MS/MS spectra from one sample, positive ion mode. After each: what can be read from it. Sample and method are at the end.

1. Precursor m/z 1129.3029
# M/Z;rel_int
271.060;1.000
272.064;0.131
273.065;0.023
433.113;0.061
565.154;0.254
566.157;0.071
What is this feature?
Ion formula C52H57O28+; adduct and structure open. Confidence 0.99. Observed at 241 s.
Chance of each structure for C26H28O14 [2M+H]+: Apiin, O=c1cc(-c2ccc(O)cc2)oc2cc(OC3OC(CO)C(O)C(O)C3OC3OCC(O)(CO)C3O)cc(O)c12 0.17; other 0.83
Peak formulas, by exact mass: 271.060 C15H11O5+; 433.113 C21H21O10+

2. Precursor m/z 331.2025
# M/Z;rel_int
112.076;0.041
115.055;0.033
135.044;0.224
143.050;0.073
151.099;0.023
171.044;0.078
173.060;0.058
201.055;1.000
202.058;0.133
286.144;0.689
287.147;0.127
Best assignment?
Likely formula C19H26N2O3 ([M+H]+, ion C19H27N2O3+). Likely class: Benzodioxoles. Confidence 0.99. Observed at 365 s.
Peak formulas, by exact mass: 112.076 C6H10NO+; 135.044 C8H7O2+; 143.050 C10H7O+; 171.044 C11H7O2+; 173.060 C11H9O2+; 201.055 C12H9O3+; 286.144 C17H20NO3+ (loss of C2H7N)

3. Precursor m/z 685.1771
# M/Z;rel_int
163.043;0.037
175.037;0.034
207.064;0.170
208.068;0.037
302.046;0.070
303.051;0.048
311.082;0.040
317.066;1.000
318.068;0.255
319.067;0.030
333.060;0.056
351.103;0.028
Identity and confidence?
Ion formula C33H33O16+; adduct and structure open. Confidence 0.98. Observed at 261 s.
Peak formulas, by exact mass: 303.051 C15H11O7+; 317.066 C16H13O7+; 333.060 C16H13O8+

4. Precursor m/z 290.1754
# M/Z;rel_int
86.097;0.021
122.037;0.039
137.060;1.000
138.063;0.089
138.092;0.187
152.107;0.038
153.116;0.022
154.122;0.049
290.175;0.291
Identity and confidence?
Ion formula C17H24NO3+; adduct and structure open. Confidence 0.99. Observed at 310 s.
Peak formulas, by exact mass: 137.060 C8H9O2+; 138.092 C8H12NO+; 154.122 C9H16NO+; 290.175 C17H24NO3+ (precursor)

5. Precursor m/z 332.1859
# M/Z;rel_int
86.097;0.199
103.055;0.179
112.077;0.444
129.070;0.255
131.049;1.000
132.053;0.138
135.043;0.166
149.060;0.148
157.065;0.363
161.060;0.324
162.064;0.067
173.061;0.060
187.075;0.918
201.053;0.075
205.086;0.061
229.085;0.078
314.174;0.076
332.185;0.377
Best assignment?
Ion formula C19H26NO4+; adduct and structure open. Confidence 0.99. Observed at 351 s.
Peak formulas, by exact mass: 86.097 C5H12N+; 103.055 C8H7+; 129.070 C10H9+; 131.049 C9H7O+; 149.060 C9H9O2+; 157.065 C11H9O+; 161.060 C10H9O2+; 173.061 C11H9O2+; 187.075 C12H11O2+; 205.086 C12H13O3+; 332.185 C19H26NO4+ (precursor)

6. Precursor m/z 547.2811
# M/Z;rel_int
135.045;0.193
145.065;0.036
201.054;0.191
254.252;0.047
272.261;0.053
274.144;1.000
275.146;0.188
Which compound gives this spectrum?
Ion formula C32H39N2O6+; adduct and structure open. Confidence 0.98. Observed at 353 s.
Peak formulas, by exact mass: 135.045 C8H7O2+; 274.144 C16H20NO3+

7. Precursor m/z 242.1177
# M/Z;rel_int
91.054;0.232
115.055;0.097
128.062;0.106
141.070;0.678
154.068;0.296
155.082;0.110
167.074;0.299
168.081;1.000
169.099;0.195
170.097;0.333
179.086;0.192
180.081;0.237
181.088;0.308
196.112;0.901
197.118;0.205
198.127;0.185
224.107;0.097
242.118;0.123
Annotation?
Likely formula C15H15NO2 ([M+H]+, ion C15H16NO2+). Confidence 0.92. Observed at 243 s.
Peak formulas, by exact mass: 91.054 C7H7+; 115.055 C9H7+; 128.062 C10H8+•; 141.070 C11H9+; 167.074 C12H9N+•; 168.081 C12H10N+ (loss of C3H6O2); 170.097 C12H12N+ (loss of C3H4O2); 179.086 C14H11+ (loss of CH5NO2); 180.081 C13H10N+ (loss of C2H6O2); 196.112 C14H14N+ (loss of CH2O2); 224.107 C15H14NO+ (loss of H2O); 242.118 C15H16NO2+ (precursor)

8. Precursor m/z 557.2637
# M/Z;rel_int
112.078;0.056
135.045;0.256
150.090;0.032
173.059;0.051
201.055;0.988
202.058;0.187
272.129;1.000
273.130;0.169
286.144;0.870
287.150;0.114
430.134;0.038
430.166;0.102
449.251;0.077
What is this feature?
Likely formula C33H36N2O6 ([M+H]+, ion C33H37N2O6+). Likely class: Benzodioxoles. Confidence 0.93. Observed at 385 s.
Chance of each structure for C33H36N2O6 [M+H]+: O=C(C=CC1C(c2ccc3c(c2)OCO3)C(C=CC(=O)N2CCCC2)C1c1ccc2c(c1)OCO2)N1CCCCC1 (in silico) 0.14; Dipiperamide C, O=C(C1C(C=Cc2ccc3c(c2)OCO3)C(C=Cc2ccc3c(c2)OCO3)C1C(=O)N1CCCC1)N1CCCCC1 0.06; O=C(C1C=CC(c2ccc3c(c2)OCO3)C(C(=O)N2CCCC2)C1C=Cc1ccc2c(c1)OCO2)N1CCCCC1 (in silico) 0.03; other 0.77
Peak formulas, by exact mass: 135.045 C8H7O2+; 201.055 C12H9O3+; 272.129 C16H18NO3+; 286.144 C17H20NO3+; 430.166 C26H24NO5+

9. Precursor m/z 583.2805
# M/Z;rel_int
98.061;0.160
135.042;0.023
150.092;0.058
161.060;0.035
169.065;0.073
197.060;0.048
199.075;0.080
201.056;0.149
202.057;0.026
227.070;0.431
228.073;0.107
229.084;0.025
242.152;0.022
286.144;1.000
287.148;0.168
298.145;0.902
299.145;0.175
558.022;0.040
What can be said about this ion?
Likely formula C35H38N2O6 ([M+H]+, ion C35H39N2O6+). Confidence 0.94. Observed at 369 s.
Chance of each structure for C35H38N2O6 [M+H]+: O=C(C=CC1C(c2ccc3c(c2)OCO3)C(C=CC=CC(=O)N2CCCC2)C1c1ccc2c(c1)OCO2)N1CCCCC1 (in silico) 0.19; other 0.81
Peak formulas, by exact mass: 98.061 C5H8NO+; 150.092 C9H12NO+; 169.065 C12H9O+; 197.060 C13H9O2+; 199.075 C13H11O2+; 227.070 C14H11O3+; 286.144 C17H20NO3+; 298.145 C18H20NO3+

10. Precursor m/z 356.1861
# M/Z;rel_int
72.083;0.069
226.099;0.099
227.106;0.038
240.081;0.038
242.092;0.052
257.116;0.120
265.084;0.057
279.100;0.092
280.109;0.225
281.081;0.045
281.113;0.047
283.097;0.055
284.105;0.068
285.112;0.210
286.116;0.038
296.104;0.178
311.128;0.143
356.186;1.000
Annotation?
Ion formula C21H26NO4+; adduct and structure open. Confidence 1.00. Observed at 202 s.
Peak formulas, by exact mass: 226.099 C15H14O2+•; 240.081 C18H10N+; 280.109 C18H16O3+•; 283.097 C17H15O4+ (loss of C4H11N); 284.105 C17H16O4+•; 285.112 C17H17O4+ (loss of C4H9N); 296.104 C18H16O4+•; 311.128 C19H19O4+ (loss of C2H7N); 356.186 C21H26NO4+ (precursor)

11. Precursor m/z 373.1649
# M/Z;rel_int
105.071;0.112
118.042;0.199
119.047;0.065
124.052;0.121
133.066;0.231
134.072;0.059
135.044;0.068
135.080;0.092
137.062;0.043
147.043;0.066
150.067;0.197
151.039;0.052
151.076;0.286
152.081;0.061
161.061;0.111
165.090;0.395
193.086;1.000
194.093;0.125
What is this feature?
Ion formula C21H25O6+; adduct and structure open. Confidence 0.99. Observed at 377 s.
Peak formulas, by exact mass: 105.071 C8H9+; 118.042 C8H6O+•; 124.052 C7H8O2+•; 133.066 C9H9O+; 135.044 C8H7O2+; 135.080 C9H11O+; 147.043 C9H7O2+; 151.039 C8H7O3+; 151.076 C9H11O2+; 193.086 C11H13O3+

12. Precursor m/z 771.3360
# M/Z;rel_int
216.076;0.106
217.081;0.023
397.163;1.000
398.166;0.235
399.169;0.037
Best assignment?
Ion formula C42H52NaO12+; adduct and structure open. Confidence 0.94. Observed at 372 s.
Peak formulas, by exact mass: 216.076 C11H13NaO3+•; 397.163 C21H26NaO6+

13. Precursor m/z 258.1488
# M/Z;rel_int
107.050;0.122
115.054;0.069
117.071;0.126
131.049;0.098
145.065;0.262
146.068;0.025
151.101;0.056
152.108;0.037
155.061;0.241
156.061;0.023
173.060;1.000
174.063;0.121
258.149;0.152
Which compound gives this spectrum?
Ion formula C16H20NO2+; adduct and structure open. Confidence 1.00. Observed at 313 s.
Peak formulas, by exact mass: 107.050 C7H7O+; 115.054 C9H7+; 117.071 C9H9+; 131.049 C9H7O+; 145.065 C10H9O+; 173.060 C11H9O2+ (loss of C5H11N); 258.149 C16H20NO2+ (precursor)

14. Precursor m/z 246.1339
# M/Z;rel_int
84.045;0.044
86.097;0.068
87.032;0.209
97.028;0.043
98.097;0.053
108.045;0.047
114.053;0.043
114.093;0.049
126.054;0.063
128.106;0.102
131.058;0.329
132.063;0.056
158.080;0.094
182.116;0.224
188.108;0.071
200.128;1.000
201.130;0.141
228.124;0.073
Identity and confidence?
Ion formula C11H20NO5+; adduct and structure open. Confidence 0.99. Observed at 25 s.
Chance of each structure for C11H19NO5 [M+H]+: CC(C)CC(C(=O)O)N1CC(O)CC1C(=O)O 0.12; other 0.88
Peak formulas, by exact mass: 84.045 C4H6NO+; 86.097 C5H12N+; 97.028 C5H5O2+; 98.097 C6H12N+; 108.045 C6H6NO+; 114.093 C6H12NO+; 126.054 C6H8NO2+; 200.128 C10H18NO3+ (loss of CH2O2); 228.124 C11H18NO4+ (loss of H2O)

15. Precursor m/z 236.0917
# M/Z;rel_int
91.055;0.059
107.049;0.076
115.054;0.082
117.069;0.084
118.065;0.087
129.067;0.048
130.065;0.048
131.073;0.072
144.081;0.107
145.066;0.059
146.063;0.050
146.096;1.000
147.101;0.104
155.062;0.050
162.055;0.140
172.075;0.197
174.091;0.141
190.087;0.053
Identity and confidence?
Likely formula C12H13NO4 ([M+H]+, ion C12H14NO4+). Confidence 0.91. Observed at 42 s.
Peak formulas, by exact mass: 91.055 C7H7+; 107.049 C7H7O+; 115.054 C9H7+; 118.065 C8H8N+; 130.065 C9H8N+; 144.081 C10H10N+ (loss of C2H4O4); 145.066 C10H9O+ (loss of C2H5NO3); 146.096 C10H12N+ (loss of C2H2O4); 162.055 C9H8NO2+ (loss of C3H6O2); 172.075 C11H10NO+ (loss of CH2O2 + H2O); 174.091 C11H12NO+ (loss of CH2O3); 190.087 C11H12NO2+ (loss of CH2O2)

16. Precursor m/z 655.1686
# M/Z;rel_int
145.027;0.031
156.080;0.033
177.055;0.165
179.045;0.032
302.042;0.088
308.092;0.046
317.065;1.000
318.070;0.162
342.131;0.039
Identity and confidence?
Ion formula C32H31O15+; adduct and structure open. Likely class: Flavonoids. Confidence 1.00. Observed at 269 s.
Peak formulas, by exact mass: 177.055 C10H9O3+; 317.065 C16H13O7+

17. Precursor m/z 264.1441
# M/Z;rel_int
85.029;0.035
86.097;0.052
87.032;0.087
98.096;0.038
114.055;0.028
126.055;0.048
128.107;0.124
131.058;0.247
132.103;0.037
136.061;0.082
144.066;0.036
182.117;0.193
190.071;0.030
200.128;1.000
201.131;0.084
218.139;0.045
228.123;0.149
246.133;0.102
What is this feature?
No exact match. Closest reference: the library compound, CC(C)(C)C(N)C(=O)OCC(=O)C(O)C(O)C(O)CO ([M+H]+ 294.1547), shifted by -30.0106 (-CH2O). Ion C11H22NO6+, neutral C11H21NO6. The formula is firmer than the structure. Observed at 24 s.
Peak formulas, by exact mass: 85.029 C4H5O2+; 86.097 C5H12N+; 98.096 C6H12N+; 126.055 C6H8NO2+; 128.107 C7H14NO+; 132.103 C6H14NO2+; 182.117 C10H16NO2+ (loss of CH6O4); 200.128 C10H18NO3+ (loss of CH2O2 + H2O); 218.139 C10H20NO4+ (loss of CH2O2); 228.123 C11H18NO4+ (loss of 2 H2O); 246.133 C11H20NO5+ (loss of H2O)

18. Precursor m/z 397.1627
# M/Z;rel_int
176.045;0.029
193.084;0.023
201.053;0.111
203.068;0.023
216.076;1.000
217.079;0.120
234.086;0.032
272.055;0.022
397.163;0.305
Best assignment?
C21H26O6, seen as [M+Na]+. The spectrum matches 4-[2-(2,6-dimethoxy-4-prop-2-enylphenoxy)-1-hydroxypropyl]-2-methoxyphenol, C=CCc1cc(OC)c(OC(C)C(O)c2ccc(O)c(OC)c2)c(OC)c1 (MSI level 2). May be an in-source fragment of scan 12. Observed at 372 s.
Peak formulas, by exact mass: 201.053 C10H10NaO3+; 203.068 C10H12NaO3+; 216.076 C11H13NaO3+•; 397.163 C21H26NaO6+ (precursor)

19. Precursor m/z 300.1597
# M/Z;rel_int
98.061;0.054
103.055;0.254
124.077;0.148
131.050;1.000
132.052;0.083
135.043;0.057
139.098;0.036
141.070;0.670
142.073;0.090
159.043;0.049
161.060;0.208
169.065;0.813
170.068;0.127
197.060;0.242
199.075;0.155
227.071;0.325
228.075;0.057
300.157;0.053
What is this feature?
Likely formula C18H21NO3 ([M+H]+, ion C18H22NO3+). Confidence 0.99. Observed at 365 s.
Chance of each structure for C18H21NO3 [M+H]+: CC(C)CNC(=O)C=CC=CC=Cc1ccc2c(c1)OCO2 (in silico) 0.19; other 0.81
Peak formulas, by exact mass: 103.055 C8H7+; 124.077 C7H10NO+; 131.050 C9H7O+; 141.070 C11H9+; 161.060 C10H9O2+; 169.065 C12H9O+; 197.060 C13H9O2+; 199.075 C13H11O2+; 227.071 C14H11O3+ (loss of C4H11N); 300.157 C18H22NO3+ (precursor)

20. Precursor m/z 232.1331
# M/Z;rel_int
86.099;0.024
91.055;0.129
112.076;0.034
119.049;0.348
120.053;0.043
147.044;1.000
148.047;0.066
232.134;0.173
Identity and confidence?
Ion formula C14H18NO2+; adduct and structure open. Confidence 1.00. Observed at 288 s.
Peak formulas, by exact mass: 91.055 C7H7+; 119.049 C8H7O+; 147.044 C9H7O2+ (loss of C5H11N); 232.134 C14H18NO2+ (precursor)

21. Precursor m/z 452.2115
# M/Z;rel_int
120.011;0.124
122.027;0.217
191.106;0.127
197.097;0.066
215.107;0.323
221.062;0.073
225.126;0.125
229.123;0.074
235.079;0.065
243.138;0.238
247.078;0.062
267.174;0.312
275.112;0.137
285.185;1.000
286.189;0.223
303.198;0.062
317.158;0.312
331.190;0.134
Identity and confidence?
Likely formula C23H33NO6S ([M+H]+, ion C23H34NO6S+). Confidence 0.92. Observed at 290 s.
Peak formulas, by exact mass: 120.011 C3H6NO2S+; 122.027 C3H8NO2S+; 191.106 C12H15O2+; 197.097 C14H13O+; 215.107 C14H15O2+; 229.123 C15H17O2+; 235.079 C13H15O2S+; 243.138 C16H19O2+; 247.078 C14H15O2S+; 267.174 C19H23O+; 285.185 C19H25O2+; 317.158 C19H25O2S+; 331.190 C20H27O4+

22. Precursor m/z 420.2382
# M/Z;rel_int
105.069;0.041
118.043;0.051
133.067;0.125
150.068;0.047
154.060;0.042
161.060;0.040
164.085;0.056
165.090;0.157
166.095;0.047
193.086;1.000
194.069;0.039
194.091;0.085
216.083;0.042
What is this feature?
Ion formula C23H34NO6+; adduct and structure open. Confidence 0.92. Observed at 372 s.
Chance of each structure for C23H30O6 [M+NH4]+: C=CCc1cc(OC)c(OC(C)C(OCC)c2ccc(O)c(OC)c2)c(OC)c1 0.29; C=CCc1cc(OC)c(OC(C)C(OC)c2ccc(OC)c(OC)c2)c(OC)c1 (in silico) 0.06; other 0.65
Peak formulas, by exact mass: 193.086 C11H13O3+

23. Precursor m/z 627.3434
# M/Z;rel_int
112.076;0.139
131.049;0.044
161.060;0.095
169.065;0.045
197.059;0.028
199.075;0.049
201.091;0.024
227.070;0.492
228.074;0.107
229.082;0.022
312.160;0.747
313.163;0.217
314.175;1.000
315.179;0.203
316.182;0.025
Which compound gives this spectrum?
Ion formula C38H47N2O6+; adduct and structure open. Likely class: Benzodioxoles. Confidence 0.94. Observed at 390 s.
Peak formulas, by exact mass: 112.076 C6H10NO+; 131.049 C9H7O+; 161.060 C10H9O2+; 169.065 C12H9O+; 199.075 C13H11O2+; 227.070 C14H11O3+; 312.160 C19H22NO3+; 314.175 C19H24NO3+

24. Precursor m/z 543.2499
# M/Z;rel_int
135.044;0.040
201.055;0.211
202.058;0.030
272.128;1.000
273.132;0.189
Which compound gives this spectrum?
Ion formula C32H35N2O6+; adduct and structure open. Confidence 1.00. Observed at 335 s.
Peak formulas, by exact mass: 135.044 C8H7O2+; 201.055 C12H9O3+; 272.128 C16H18NO3+

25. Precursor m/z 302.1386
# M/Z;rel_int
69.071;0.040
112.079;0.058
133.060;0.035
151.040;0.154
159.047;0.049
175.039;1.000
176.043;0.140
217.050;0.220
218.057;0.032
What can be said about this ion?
Ion formula C17H20NO4+; adduct and structure open. Confidence 0.95. Observed at 329 s.
Peak formulas, by exact mass: 151.040 C8H7O3+; 175.039 C10H7O3+; 217.050 C12H9O4+ (loss of C5H11N)

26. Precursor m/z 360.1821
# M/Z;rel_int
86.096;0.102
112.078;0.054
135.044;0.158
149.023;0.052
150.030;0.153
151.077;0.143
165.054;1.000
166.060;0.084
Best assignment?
Ion formula C20H26NO5+; adduct and structure open. Confidence 0.98. Observed at 317 s.
Peak formulas, by exact mass: 86.096 C5H12N+; 135.044 C8H7O2+; 149.023 C8H5O3+; 150.030 C8H6O3+•; 165.054 C9H9O3+

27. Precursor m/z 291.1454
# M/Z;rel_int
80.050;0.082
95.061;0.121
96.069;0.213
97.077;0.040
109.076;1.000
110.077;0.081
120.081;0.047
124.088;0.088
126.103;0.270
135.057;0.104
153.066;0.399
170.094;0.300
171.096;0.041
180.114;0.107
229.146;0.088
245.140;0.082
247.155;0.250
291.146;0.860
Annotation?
Likely formula C14H18N4O3 ([M+H]+, ion C14H19N4O3+). Confidence 0.91. Observed at 36 s.
Chance of each structure for C14H18N4O3 [M+H]+: Cn1cncc1CC(NC(=O)CCn1cccc1)C(=O)O (in silico) 0.19; other 0.81
Peak formulas, by exact mass: 80.050 C5H6N+; 95.061 C5H7N2+; 109.076 C6H9N2+; 120.081 C8H10N+; 126.103 C6H12N3+; 153.066 C7H9N2O2+; 170.094 C7H12N3O2+; 180.114 C9H14N3O+; 229.146 C13H17N4+ (loss of CH2O3); 245.140 C13H17N4O+ (loss of CH2O2); 247.155 C13H19N4O+ (loss of CO2); 291.146 C14H19N4O3+ (precursor)

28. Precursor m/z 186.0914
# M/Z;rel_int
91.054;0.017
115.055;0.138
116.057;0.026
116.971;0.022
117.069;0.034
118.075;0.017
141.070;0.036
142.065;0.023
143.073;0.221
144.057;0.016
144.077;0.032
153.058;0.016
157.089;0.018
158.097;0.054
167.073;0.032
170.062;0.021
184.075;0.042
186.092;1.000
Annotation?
Ion formula C12H12NO+; adduct and structure open. Confidence 1.00. Observed at 156 s.
Peak formulas, by exact mass: 91.054 C7H7+ (loss of C5H5NO); 115.055 C9H7+ (loss of C3H5NO); 141.070 C11H9+ (loss of CH3NO); 142.065 C10H8N+ (loss of C2H4O); 143.073 C10H9N+•; 158.097 C11H12N+ (loss of CO); 167.073 C12H9N+•; 186.092 C12H12NO+ (precursor)

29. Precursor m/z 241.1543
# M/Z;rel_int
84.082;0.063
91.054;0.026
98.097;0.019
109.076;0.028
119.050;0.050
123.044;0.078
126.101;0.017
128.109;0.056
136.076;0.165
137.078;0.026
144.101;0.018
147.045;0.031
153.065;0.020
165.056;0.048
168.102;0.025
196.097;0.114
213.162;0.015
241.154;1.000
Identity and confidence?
Ion formula C12H21N2O3+; adduct and structure open. Confidence 0.98. Observed at 26 s.
Peak formulas, by exact mass: 84.082 C5H10N+; 91.054 C7H7+; 98.097 C6H12N+; 109.076 C6H9N2+; 119.050 C8H7O+; 123.044 C7H7O2+; 136.076 C8H10NO+; 168.102 C9H14NO2+ (loss of C3H7NO); 196.097 C10H14NO3+ (loss of C2H7N); 241.154 C12H21N2O3+ (precursor)

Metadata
Source given for the study: food metagenome
MS platform: maXis
Sample: food category: food_source_complex; material: Turkey_or_chicken_sausage; extract: ethanol-water (19:1); setting: solid material, frozen; method: C18 reverse phase UHPLC, ESI positive, Bruker maXis impact HD
Study: GFOP - Food - Beverage - Data set 1
Tags: GFOP, Food, Beverage, FoodOmics, untargeted metabolomics
